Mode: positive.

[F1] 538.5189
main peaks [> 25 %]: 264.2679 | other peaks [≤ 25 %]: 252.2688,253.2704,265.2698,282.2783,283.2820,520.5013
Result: Level 3: Cer 18:1;O2/16:0 | C34H67NO3 | [M+H]+. Eluted at 13.8 min.
Annotated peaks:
- 252.2688 = C17H34N+
- 264.2679 = C18H34N+
- 282.2783 = C18H36NO+

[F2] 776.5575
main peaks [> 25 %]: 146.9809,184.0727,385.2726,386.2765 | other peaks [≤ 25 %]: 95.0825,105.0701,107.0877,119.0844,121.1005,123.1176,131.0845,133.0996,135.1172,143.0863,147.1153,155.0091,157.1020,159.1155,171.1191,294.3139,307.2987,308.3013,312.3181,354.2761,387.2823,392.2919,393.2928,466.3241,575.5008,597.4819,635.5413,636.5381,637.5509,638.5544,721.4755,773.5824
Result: Composition C45H79NO7P+; not identified further. Likely class: Glycerophospholipids. Eluted at 13.7 min.
Annotated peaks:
- 105.0701 = C8H9+
- 131.0845 = C10H11+
- 133.0996 = C10H13+
- 135.1172 = C10H15+
- 147.1153 = C11H15+
- 155.0091 = C3H8O5P+
- 184.0727 = C5H15NO4P+
- 294.3139 = C20H40N+
- 307.2987 = C21H39O+
- 575.5008 = C37H67O4+
- 635.5413 = C43H71O3+

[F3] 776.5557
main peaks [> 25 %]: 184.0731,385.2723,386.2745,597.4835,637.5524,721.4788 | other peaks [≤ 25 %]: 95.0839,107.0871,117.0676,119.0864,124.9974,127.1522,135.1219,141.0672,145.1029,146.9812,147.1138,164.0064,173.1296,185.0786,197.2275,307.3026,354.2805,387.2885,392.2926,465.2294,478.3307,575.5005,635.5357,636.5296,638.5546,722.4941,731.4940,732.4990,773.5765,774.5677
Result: Composition C45H79NO7P+; not identified further. Likely class: Glycerophospholipids. Eluted at 13.8 min.
Annotated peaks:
- 119.0864 = C9H11+
- 141.0672 = C4H14O3P+
- 184.0731 = C5H15NO4P+
- 197.2275 = C14H29+
- 354.2805 = C24H36NO+
- 387.2885 = C25H39O3+
- 478.3307 = C24H49NO6P+
- 575.5005 = C37H67O4+
- 637.5524 = C43H73O3+
- 731.4940 = C43H72O7P+ (C2H7N lost)
- 732.4990 = C42H71NO7P+ (C3H8 lost)

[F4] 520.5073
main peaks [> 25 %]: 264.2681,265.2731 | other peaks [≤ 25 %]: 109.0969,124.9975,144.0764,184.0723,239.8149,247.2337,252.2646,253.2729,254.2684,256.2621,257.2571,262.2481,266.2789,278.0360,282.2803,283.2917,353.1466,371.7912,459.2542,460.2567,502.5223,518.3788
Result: Fragments are those of a ceramide. Mass fits Cer 18:1;O2/16:0, C34H67NO3, as [M+H-H2O]+. Double-bond positions are not determined. Eluted at 13.8 min.
Annotated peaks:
- 256.2621 = C16H34NO+
- 264.2681 = C18H34N+
- 282.2803 = C18H36NO+

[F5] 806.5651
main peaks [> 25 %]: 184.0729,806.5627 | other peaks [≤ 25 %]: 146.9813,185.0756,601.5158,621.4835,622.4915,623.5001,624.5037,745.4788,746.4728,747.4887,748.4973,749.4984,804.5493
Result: Likely formula C46H80NO8P ([M+H]+, ion C46H81NO8P+). Likely class: Glycerophospholipids. Eluted at 13.7 min.
Annotated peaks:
- 184.0729 = C5H15NO4P+
- 601.5158 = C39H69O4+
- 747.4887 = C43H72O8P+ (C3H9N lost)
- 806.5627 = precursor

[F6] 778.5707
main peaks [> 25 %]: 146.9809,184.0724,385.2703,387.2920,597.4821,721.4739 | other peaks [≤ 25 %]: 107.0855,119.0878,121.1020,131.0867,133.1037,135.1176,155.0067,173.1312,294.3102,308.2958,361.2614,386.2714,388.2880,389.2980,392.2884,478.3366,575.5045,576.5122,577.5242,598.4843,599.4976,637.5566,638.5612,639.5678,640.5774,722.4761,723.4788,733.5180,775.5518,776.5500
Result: Composition C45H81NO7P+; not identified further. Likely class: Glycerophospholipids. Eluted at 13.9 min.
Annotated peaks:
- 107.0855 = C8H11+
- 121.1020 = C9H13+
- 131.0867 = C10H11+
- 135.1176 = C10H15+
- 173.1312 = C13H17+
- 184.0724 = C5H15NO4P+
- 308.2958 = C20H38NO+
- 392.2884 = C20H43NO4P+
- 575.5045 = C37H67O4+
- 637.5566 = C43H73O3+
- 733.5180 = C43H74O7P+ (C2H7N lost)

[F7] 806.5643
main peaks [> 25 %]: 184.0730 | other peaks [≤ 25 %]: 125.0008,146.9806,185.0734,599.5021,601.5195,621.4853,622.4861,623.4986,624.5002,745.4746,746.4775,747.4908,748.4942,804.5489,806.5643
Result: Likely formula C46H80NO8P ([M+H]+, ion C46H81NO8P+). Likely class: Glycerophospholipids. Eluted at 13.7 min.
Annotated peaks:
- 125.0008 = C2H6O4P+
- 184.0730 = C5H15NO4P+
- 747.4908 = C43H72O8P+ (C3H9N lost)
- 748.4942 = C42H71NO8P+ (C4H10 lost)
- 806.5643 = precursor

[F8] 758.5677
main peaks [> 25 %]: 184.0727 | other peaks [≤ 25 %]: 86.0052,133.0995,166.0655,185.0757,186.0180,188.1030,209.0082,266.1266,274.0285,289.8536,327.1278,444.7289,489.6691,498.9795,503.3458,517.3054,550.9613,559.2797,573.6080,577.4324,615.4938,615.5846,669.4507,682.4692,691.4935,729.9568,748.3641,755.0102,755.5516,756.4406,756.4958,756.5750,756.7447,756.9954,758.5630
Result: phosphatidylcholine; PC 34:2; C42H80NO8P; [M+H]+. Eluted at 14.5 min.
Annotated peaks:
- 166.0655 = C12H8N+
- 184.0727 = C5H15NO4P+
- 503.3458 = C27H52O6P+
- 758.5630 = precursor

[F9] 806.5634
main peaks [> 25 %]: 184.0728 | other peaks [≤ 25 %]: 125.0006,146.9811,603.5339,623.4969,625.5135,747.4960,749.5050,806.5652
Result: Likely formula C46H80NO8P ([M+H]+, ion C46H81NO8P+). Likely class: Glycerophospholipids. Eluted at 14.0 min.
Annotated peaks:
- 184.0728 = C5H15NO4P+
- 747.4960 = C43H72O8P+ (C3H9N lost)
- 749.5050 = C43H74O8P+ (C3H7N lost)
- 806.5652 = precursor

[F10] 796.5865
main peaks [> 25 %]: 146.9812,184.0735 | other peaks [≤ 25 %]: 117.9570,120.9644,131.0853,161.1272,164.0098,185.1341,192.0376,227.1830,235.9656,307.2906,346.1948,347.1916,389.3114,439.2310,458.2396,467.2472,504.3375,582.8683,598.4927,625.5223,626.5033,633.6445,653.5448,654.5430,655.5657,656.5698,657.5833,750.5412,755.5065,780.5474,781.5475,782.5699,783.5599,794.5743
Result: Composition C45H83NO8P+; not identified further. Likely class: Glycerophospholipids. Eluted at 14.1 min.
Annotated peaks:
- 131.0853 = C10H11+
- 164.0098 = C4H7NO4P+
- 184.0735 = C5H15NO4P+
- 625.5223 = C41H69O4+
- 655.5657 = C43H75O4+
- 656.5698 = C39H79NO4P+
- 657.5833 = C43H77O4+
- 750.5412 = C43H77NO7P+ (C2H6O lost)
- 780.5474 = C44H79NO8P+ (CH4 lost)
- 782.5699 = C44H81NO8P+ (CH2 lost)

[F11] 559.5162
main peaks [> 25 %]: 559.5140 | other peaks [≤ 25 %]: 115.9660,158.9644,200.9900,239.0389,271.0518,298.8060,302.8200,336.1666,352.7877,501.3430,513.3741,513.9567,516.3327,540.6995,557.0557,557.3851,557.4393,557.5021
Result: Not annotated. Eluted at 14.5 min.

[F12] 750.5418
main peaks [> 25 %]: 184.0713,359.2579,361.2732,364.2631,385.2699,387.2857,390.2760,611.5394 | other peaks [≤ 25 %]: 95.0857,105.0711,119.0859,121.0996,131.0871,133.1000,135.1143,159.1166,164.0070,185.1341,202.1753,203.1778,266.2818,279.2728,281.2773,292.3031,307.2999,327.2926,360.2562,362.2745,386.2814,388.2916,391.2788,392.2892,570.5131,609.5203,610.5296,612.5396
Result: Composition C43H77NO7P+; not identified further. Likely class: Glycerophospholipids. Eluted at 13.5 min.
Annotated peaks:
- 95.0857 = C7H11+
- 105.0711 = C8H9+
- 119.0859 = C9H11+
- 121.0996 = C9H13+
- 133.1000 = C10H13+
- 159.1166 = C12H15+
- 203.1778 = C15H23+
- 266.2818 = C18H36N+
- 307.2999 = C21H39O+
- 359.2579 = C23H35O3+
- 361.2732 = C23H37O3+
- 387.2857 = C25H39O3+
- 392.2892 = C20H43NO4P+
- 610.5296 = C37H73NO3P+
- 611.5394 = C41H71O3+

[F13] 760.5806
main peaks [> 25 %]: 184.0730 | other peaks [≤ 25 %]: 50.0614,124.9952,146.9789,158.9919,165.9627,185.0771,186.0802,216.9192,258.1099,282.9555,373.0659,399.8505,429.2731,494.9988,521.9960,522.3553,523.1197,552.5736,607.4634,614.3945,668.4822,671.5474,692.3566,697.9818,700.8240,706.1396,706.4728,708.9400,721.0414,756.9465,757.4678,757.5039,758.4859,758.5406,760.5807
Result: Lipid PC 34:1 (C42H82NO8P, [M+H]+); chains and positions are not fixed. Eluted at 14.6 min.
Annotated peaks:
- 184.0730 = C5H15NO4P+
- 429.2731 = C23H42O5P+
- 522.3553 = C26H53NO7P+
- 552.5736 = C36H74NO2+
- 607.4634 = C33H68O7P+
- 760.5807 = precursor

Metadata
Sample origin: Mus musculus
Mass spectrometer: maXis
Study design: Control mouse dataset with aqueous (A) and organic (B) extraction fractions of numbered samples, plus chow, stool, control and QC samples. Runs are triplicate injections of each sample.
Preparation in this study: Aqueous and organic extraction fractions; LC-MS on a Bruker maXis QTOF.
Sample: extract: aqueous
Study: Mouse dataset
